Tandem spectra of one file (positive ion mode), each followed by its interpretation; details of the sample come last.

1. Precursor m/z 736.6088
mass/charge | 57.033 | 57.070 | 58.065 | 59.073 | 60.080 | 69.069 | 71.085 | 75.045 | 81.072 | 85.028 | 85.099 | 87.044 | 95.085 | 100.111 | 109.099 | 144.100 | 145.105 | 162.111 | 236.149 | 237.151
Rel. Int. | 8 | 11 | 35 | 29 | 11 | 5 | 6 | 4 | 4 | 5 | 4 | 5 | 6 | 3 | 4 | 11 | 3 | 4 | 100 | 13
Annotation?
DGTS or DGTA betaine lipid; DGTS 34:2; C44H81NO7; [M+H]+. Observed at 3.3 min.
Peak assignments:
  57.033 = C3H5O+
  57.070 = C4H9+
  58.065 = C3H8N+
  69.069 = C5H9+
  71.085 = C5H11+
  85.028 = C4H5O2+
  85.099 = C6H13+
  87.044 = C4H7O2+
  95.085 = C7H11+
  144.100 = C7H14NO2+
  162.111 = C7H16NO3+
  236.149 = C10H22NO5+

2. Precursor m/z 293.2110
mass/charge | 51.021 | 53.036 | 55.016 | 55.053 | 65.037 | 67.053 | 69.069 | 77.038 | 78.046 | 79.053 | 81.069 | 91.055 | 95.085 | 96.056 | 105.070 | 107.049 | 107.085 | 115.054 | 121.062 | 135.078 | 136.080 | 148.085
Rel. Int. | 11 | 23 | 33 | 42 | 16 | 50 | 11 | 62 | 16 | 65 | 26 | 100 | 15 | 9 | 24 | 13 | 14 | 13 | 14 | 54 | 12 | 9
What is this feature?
Likely formula C18H28O3 ([M+H]+, ion C18H29O3+). (p = 0.94). Observed at 2.2 min.
Peak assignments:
  51.021 = C4H3+
  55.016 = C3H3O+
  55.053 = C4H7+
  65.037 = C5H5+
  67.053 = C5H7+
  69.069 = C5H9+
  77.038 = C6H5+
  79.053 = C6H7+
  81.069 = C6H9+
  91.055 = C7H7+
  95.085 = C7H11+
  105.070 = C8H9+
  107.049 = C7H7O+
  107.085 = C8H11+
  115.054 = C9H7+

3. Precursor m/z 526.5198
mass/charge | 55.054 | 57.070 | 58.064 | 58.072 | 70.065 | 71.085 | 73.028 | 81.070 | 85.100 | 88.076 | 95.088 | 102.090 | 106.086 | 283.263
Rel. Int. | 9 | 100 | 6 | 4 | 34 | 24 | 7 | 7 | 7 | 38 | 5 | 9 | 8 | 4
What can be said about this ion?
The ion is C33H68NO3+. (p = 0.96). Observed at 2.9 min.
Peak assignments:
  55.054 = C4H7+
  57.070 = C4H9+
  71.085 = C5H11+
  73.028 = C3H5O2+
  81.070 = C6H9+
  85.100 = C6H13+

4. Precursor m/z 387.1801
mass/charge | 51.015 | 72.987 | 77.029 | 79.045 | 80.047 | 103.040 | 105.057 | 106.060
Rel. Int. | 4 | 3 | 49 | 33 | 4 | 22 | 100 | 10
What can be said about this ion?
Not annotated. Observed at 2.0 min.

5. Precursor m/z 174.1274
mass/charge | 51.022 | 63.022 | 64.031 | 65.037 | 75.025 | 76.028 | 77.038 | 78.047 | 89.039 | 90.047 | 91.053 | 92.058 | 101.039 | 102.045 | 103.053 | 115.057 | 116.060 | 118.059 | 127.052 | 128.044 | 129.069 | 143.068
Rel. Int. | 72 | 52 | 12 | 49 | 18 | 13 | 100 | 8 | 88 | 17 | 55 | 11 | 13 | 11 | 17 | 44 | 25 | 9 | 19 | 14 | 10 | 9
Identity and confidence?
The ion is C12H16N+. (p = 1.00). Observed at 2.5 min.
Peak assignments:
  51.022 = C4H3+
  63.022 = C5H3+
  65.037 = C5H5+
  77.038 = C6H5+
  89.039 = C7H5+
  91.053 = C7H7+
  101.039 = C8H5+
  103.053 = C8H7+
  129.069 = C10H9+

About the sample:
Organism: Antarctic bacteria
Instrument: Agilent QTOF
Medium: CGA
Data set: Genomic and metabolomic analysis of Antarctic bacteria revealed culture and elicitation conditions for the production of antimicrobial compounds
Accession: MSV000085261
